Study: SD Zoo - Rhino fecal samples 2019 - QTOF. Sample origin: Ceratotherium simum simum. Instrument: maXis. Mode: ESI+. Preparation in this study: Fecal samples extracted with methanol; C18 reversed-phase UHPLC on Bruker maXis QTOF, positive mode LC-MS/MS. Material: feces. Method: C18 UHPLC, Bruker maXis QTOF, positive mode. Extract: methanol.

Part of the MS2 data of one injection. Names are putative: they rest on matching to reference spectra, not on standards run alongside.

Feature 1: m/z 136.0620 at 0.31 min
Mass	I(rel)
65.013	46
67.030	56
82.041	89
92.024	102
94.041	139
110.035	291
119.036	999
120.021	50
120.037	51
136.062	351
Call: C5H5N5, [M+H]+: Adenine or an isomer (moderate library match). Nc1ncnc2[nH]cnc12. (Organoheterocyclic compounds / Imidazopyrimidines).
Assigned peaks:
- 136.062 = precursor
- 119.036 = C5H3N4+ loss of NH3
- 94.041 = C4H4N3+ loss of CH2N2
- 92.024 = C4H2N3+ loss of CH4N2
- 82.041 = C3H4N3+ loss of C2H2N2
- 67.030 = C3H3N2+ loss of C2H3N3

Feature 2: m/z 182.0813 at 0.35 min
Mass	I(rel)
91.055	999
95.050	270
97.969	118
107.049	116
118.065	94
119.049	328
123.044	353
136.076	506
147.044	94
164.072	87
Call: Level 2: Tyrosine | C9H11NO3 | [M+H]+ | NC(Cc1ccc(O)cc1)C(=O)O A positional isomer or stereoisomer could give the same spectrum.
Assigned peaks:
- 147.044 = C9H7O2+ loss of H2O + NH3
- 136.076 = C8H10NO+ tyrosine immonium
- 119.049 = C8H7O+ loss of CH5NO2
- 118.065 = C8H8N+ loss of CH2O2 + H2O
- 107.049 = C7H7O+ hydroxybenzyl
- 95.050 = C6H7O+ (*c1ccc(O)cc1)
- 91.055 = C7H7+ benzyl/tropylium

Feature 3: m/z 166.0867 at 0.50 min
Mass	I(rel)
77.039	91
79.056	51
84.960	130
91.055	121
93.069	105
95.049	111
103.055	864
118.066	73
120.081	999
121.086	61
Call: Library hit: Phenylalanine; C9H11NO2; [M+H]+; C(=O)(O)C(N)Cc1ccccc1.
Assigned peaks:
- 120.081 = C8H10N+ phenylalanine immonium
- 118.066 = C8H8N+ loss of CH4O2
- 103.055 = C8H7+ loss of CH5NO2
- 95.049 = C6H7O+ loss of C3H5NO
- 91.055 = C7H7+ benzyl/tropylium

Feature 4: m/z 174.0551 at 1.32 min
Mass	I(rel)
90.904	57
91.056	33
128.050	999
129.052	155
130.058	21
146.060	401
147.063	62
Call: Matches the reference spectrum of 2-quinolinecarboxylic acid. Formula C10H7NO2, ion [M+H]+, structure O=C(O)c1ccc2ccccc2n1. No standard was run, so an isomer is possible. (Organoheterocyclic compounds / Quinolines and derivatives).
Assigned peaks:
- 146.060 = C9H8NO+ loss of CO
- 128.050 = C9H6N+ loss of CH2O2

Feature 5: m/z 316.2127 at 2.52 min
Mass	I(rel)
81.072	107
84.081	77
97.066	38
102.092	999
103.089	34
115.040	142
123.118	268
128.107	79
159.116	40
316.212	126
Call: Likely formula C16H29NO5 ([M+H]+, ion C16H30NO5+). Likely class: Fatty Acyls.
Assigned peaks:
- 316.212 = precursor
- 128.107 = C7H14NO+
- 123.118 = C9H15+
- 115.040 = C5H7O3+
- 102.092 = C5H12NO+
- 84.081 = C5H10N+
Structure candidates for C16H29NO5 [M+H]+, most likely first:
- COC(=O)CCC(=O)OCCN1C(C)(C)CC(O)CC1(C)C, p=11%
- CC1(C)CC(OC(=O)CCCC(=O)O)CC(C)(C)N1CCO (in silico), p=3%
- COC(=O)CCC(=O)OC1CC(C)(C)N(CCO)C(C)(C)C1 (in silico), p=3%
- other, p=83%

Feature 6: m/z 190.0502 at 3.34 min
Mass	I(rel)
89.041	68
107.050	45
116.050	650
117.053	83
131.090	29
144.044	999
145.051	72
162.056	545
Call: Level 2: Kynurenic acid | C10H7NO3 | [M+H]+ | O=C(O)c1cc(=O)c2ccccc2[nH]1. Belongs to Organoheterocyclic compounds / Quinolines and derivatives.
Assigned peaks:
- 162.056 = C9H8NO2+ loss of CO
- 144.044 = C9H6NO+ loss of CH2O2
- 116.050 = C8H6N+ loss of C2H2O3

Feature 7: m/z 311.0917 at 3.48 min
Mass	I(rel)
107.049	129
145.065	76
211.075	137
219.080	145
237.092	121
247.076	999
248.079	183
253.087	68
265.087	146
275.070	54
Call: Likely formula C18H14O5 ([M+H]+, ion C18H15O5+).
Assigned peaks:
- 275.070 = C18H11O3+ loss of 2 H2O
- 265.087 = C17H13O3+ loss of CH2O2
- 253.087 = C16H13O3+ loss of C2H2O2
- 247.076 = C17H11O2+ loss of CH2O2 + H2O
- 237.092 = C16H13O2+ loss of C2H2O3
- 219.080 = C16H11O+ loss of C2H4O4
- 211.075 = C14H11O2+
- 145.065 = C10H9O+
- 107.049 = C7H7O+

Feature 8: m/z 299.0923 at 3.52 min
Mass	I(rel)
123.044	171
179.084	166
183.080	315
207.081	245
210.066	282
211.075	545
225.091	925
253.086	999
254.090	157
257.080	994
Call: Composition C17H15O5+; not identified further.
Assigned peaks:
- 253.086 = C16H13O3+ loss of CH2O2
- 225.091 = C15H13O2+ loss of C2H2O3
- 211.075 = C14H11O2+ loss of C3H4O3
- 207.081 = C15H11O+ loss of C2H4O4
- 183.080 = C13H11O+

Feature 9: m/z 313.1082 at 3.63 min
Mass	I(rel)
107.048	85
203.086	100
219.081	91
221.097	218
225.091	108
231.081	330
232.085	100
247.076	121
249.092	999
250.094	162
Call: Likely formula C18H16O5 ([M+H]+, ion C18H17O5+).
Assigned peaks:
- 249.092 = C17H13O2+ loss of CH2O2 + H2O
- 247.076 = C17H11O2+ loss of CH6O3
- 231.081 = C17H11O+ loss of CH6O4
- 225.091 = C15H13O2+ loss of C3H4O3
- 221.097 = C16H13O+ loss of C2H4O4
- 219.081 = C16H11O+ loss of C2H6O4
- 203.086 = C16H11+

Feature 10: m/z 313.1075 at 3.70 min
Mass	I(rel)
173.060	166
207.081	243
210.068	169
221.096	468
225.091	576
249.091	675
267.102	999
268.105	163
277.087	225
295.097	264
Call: Composition C18H17O5+; not identified further.
Assigned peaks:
- 295.097 = C18H15O4+ loss of H2O
- 277.087 = C18H13O3+ loss of 2 H2O
- 267.102 = C17H15O3+ loss of CH2O2
- 249.091 = C17H13O2+ loss of CH2O2 + H2O
- 225.091 = C15H13O2+ loss of C3H4O3
- 221.096 = C16H13O+ loss of C2H4O4
- 210.068 = C14H10O2+•
- 207.081 = C15H11O+
- 173.060 = C11H9O2+

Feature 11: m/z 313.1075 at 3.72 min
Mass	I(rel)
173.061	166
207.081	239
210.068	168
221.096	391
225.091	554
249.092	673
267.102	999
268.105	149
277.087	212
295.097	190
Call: Composition C18H17O5+; not identified further.
Assigned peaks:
- 295.097 = C18H15O4+ loss of H2O
- 277.087 = C18H13O3+ loss of 2 H2O
- 267.102 = C17H15O3+ loss of CH2O2
- 249.092 = C17H13O2+ loss of CH2O2 + H2O
- 225.091 = C15H13O2+ loss of C3H4O3
- 221.096 = C16H13O+ loss of C2H4O4
- 210.068 = C14H10O2+•
- 207.081 = C15H11O+
- 173.061 = C11H9O2+

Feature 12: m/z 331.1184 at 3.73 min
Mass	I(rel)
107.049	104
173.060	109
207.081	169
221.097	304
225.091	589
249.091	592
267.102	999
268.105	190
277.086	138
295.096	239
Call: Likely formula C18H18O6 ([M+H]+, ion C18H19O6+).
Assigned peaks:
- 295.096 = C18H15O4+ loss of 2 H2O
- 277.086 = C18H13O3+ loss of 3 H2O
- 267.102 = C17H15O3+ loss of CH2O2 + H2O
- 249.091 = C17H13O2+ loss of CH6O4
- 225.091 = C15H13O2+
- 221.097 = C16H13O+
- 207.081 = C15H11O+
- 173.060 = C11H9O2+
- 107.049 = C7H7O+

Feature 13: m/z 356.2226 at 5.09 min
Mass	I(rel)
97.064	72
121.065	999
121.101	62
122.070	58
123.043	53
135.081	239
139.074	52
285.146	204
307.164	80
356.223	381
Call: Composition C22H30NO3+; not identified further.
Assigned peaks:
- 356.223 = precursor
- 135.081 = C9H11O+
- 121.101 = C9H13+
- 97.064 = C6H9O+

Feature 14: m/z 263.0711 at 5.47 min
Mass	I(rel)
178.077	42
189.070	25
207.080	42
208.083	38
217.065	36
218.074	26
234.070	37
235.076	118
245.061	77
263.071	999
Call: Composition C17H11O3+; not identified further.
Assigned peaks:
- 263.071 = precursor
- 245.061 = C17H9O2+ loss of H2O
- 235.076 = C16H11O2+ loss of CO
- 218.074 = C16H10O+•
- 217.065 = C16H9O+ loss of CH2O2
- 207.080 = C15H11O+ loss of C2O2
- 189.070 = C15H9+ loss of C2H2O3

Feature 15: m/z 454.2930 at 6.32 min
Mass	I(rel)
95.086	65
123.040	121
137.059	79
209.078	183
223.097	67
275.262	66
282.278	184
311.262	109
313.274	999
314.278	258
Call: [M+H]+ of LPE 16:0, C21H44NO7P (rule-based lipid annotation). The spectrum gives chain length, not branching or attachment site.
Assigned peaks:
- 313.274 = C19H37O3+
- 223.097 = C12H15O4+
- 95.086 = C7H11+

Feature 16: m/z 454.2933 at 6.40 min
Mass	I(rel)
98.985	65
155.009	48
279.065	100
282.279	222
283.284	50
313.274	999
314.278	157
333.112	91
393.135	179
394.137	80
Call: Level 3: LPE 16:0 | C21H44NO7P | [M+H]+.
Assigned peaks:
- 313.274 = C19H37O3+
- 282.279 = C18H36NO+
- 98.985 = H4O4P+

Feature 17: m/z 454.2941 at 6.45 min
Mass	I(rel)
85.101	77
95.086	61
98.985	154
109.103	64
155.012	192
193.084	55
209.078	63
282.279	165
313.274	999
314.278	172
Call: lysophosphatidylethanolamine; LPE 16:0; C21H44NO7P; [M+H]+. The spectrum gives chain length, not branching or attachment site.
Assigned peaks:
- 313.274 = C19H37O3+
- 282.279 = C18H36NO+
- 155.012 = C3H8O5P+
- 98.985 = H4O4P+
- 95.086 = C7H11+
- 85.101 = C6H13+

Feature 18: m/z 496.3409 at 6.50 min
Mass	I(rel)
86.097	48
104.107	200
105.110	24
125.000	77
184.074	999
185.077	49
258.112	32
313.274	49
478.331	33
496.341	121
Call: lysophosphatidylcholine; LPC 16:0; C24H50NO7P; [M+H]+. The spectrum gives chain length, not branching or attachment site.
Assigned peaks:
- 496.341 = precursor
- 313.274 = C19H37O3+
- 184.074 = C5H15NO4P+
- 125.000 = C2H6O4P+
- 104.107 = C5H14NO+
- 86.097 = C5H12N+

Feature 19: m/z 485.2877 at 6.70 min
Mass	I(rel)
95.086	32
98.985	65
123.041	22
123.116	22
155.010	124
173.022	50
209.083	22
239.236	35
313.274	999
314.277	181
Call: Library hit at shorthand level: LPG 16:0 | C22H45O9P | [M+H]+. Compound class: lysophosphatidylglycerol.
Assigned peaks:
- 313.274 = C19H37O3+
- 239.236 = C16H31O+
- 173.022 = C3H10O6P+
- 155.010 = C3H8O5P+

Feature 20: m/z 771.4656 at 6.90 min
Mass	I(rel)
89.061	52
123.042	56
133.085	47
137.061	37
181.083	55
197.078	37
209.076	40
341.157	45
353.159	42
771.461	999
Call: No annotation.

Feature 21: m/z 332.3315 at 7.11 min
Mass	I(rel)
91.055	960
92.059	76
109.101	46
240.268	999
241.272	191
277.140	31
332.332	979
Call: Composition C23H42N+; not identified further. Likely class: Benzene and substituted derivatives.
Assigned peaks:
- 332.332 = precursor
- 240.268 = C16H34N+ loss of C7H8
- 109.101 = C8H13+
- 91.055 = C7H7+

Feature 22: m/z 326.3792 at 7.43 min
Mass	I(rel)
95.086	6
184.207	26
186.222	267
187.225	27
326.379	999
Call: Didecyl-dimethylammonium, CCCCCCCCCC[N+](C)(C)CCCCCCCCCC or a close isomer (C22H48N, [M]+).
Assigned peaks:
- 326.379 = precursor
- 186.222 = C12H28N+
- 184.207 = C12H26N+
Structure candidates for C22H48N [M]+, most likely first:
- Didecyl-dimethylammonium, CCCCCCCCCC[N+](C)(C)CCCCCCCCCC, p=96%
- other, p=4%

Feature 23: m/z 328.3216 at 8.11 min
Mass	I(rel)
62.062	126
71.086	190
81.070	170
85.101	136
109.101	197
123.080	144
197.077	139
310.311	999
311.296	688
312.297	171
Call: NAE 18:0, CCCCCCCCCCCCCCCCCC(=O)NCCO or a close isomer (C20H41NO2, [M+H]+). Likely class: Organonitrogen compounds.
Assigned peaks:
- 311.296 = C20H39O2+ loss of NH3
- 310.311 = C20H40NO+ loss of H2O
- 123.080 = C8H11O+
- 109.101 = C8H13+
- 85.101 = C6H13+
- 81.070 = C6H9+
- 71.086 = C5H11+
Structure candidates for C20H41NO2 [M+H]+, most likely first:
- NAE 18:0, CCCCCCCCCCCCCCCCCC(=O)NCCO, p=41%
- other, p=59%

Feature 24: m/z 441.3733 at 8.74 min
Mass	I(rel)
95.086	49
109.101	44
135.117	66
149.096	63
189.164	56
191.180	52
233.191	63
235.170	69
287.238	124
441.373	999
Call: [M+H]+ of C30H48O2. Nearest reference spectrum 11-oxo-alpha-amyrin, CC1CCC2(C)CCC3(C)C(=CC(=O)C4C5(C)CCC(O)C(C)(C)C5CCC43C)C2C1C; the fit is partial, so an isomer is as likely. Class: Lipids and lipid-like molecules / Prenol lipids.
Assigned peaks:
- 441.373 = precursor
- 287.238 = C20H31O+
- 235.170 = C15H23O2+
- 233.191 = C16H25O+
- 191.180 = C14H23+
- 189.164 = C14H21+
- 149.096 = C10H13O+
- 135.117 = C10H15+
- 109.101 = C8H13+
- 95.086 = C7H11+

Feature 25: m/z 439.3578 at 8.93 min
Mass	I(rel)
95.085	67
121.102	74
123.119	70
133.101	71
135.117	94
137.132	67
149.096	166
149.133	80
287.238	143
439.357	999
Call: Likely formula C30H46O2 ([M+H]+, ion C30H47O2+). Likely class: Prenol lipids.
Assigned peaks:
- 439.357 = precursor
- 287.238 = C20H31O+
- 149.133 = C11H17+
- 149.096 = C10H13O+
- 137.132 = C10H17+
- 135.117 = C10H15+
- 133.101 = C10H13+
- 121.102 = C9H13+
- 95.085 = C7H11+
Structure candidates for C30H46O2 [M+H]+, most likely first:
- CC1CCC2(C)CCC3(C)C(=CC(=O)C4C5(C)CCC(=O)C(C)(C)C5CCC43C)C2C1C, p=19%
- Olean-12-ene-3,11-dione, CC1(C)CCC2(C)CCC3(C)C(=CC(=O)C4C5(C)CCC(=O)C(C)(C)C5CCC43C)C2C1, p=18%
- CC1(CO)CCC2(C)CCC3(C)C(=CC(=O)C4C5(C)CC=CC(C)(C)C5CCC43C)C2C1, p=8%
- other, p=55%

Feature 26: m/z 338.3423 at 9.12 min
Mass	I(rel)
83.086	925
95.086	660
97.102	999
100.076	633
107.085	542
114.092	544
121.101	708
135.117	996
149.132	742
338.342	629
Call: Composition C22H44NO+; not identified further. Likely class: Fatty Acyls.
Assigned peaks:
- 338.342 = precursor
- 149.132 = C11H17+
- 135.117 = C10H15+
- 121.101 = C9H13+
- 114.092 = C6H12NO+
- 107.085 = C8H11+
- 100.076 = C5H10NO+
- 97.102 = C7H13+
- 95.086 = C7H11+
- 83.086 = C6H11+

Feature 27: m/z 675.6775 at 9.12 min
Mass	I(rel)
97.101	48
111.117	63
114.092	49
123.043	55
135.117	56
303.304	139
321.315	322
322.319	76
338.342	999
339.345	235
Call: Composition C44H87N2O2+; not identified further. Likely class: Fatty Acyls.
Assigned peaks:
- 338.342 = C22H44NO+
- 321.315 = C22H41O+
- 303.304 = C22H39+
- 135.117 = C10H15+
- 114.092 = C6H12NO+
- 111.117 = C8H15+
- 97.101 = C7H13+

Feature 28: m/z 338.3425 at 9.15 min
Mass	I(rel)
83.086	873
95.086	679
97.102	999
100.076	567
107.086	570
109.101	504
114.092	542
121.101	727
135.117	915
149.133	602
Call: Composition C22H44NO+; not identified further. Likely class: Fatty Acyls.
Assigned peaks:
- 149.133 = C11H17+
- 135.117 = C10H15+
- 121.101 = C9H13+
- 114.092 = C6H12NO+
- 109.101 = C8H13+
- 107.086 = C8H11+
- 100.076 = C5H10NO+
- 97.102 = C7H13+
- 95.086 = C7H11+
- 83.086 = C6H11+

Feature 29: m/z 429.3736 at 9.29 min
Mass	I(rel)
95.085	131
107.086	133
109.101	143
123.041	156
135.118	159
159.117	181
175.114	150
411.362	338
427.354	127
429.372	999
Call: Composition C29H49O2+; not identified further.
Assigned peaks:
- 429.372 = precursor
- 411.362 = C29H47O+ loss of H2O
- 159.117 = C12H15+
- 135.118 = C10H15+
- 109.101 = C8H13+
- 107.086 = C8H11+
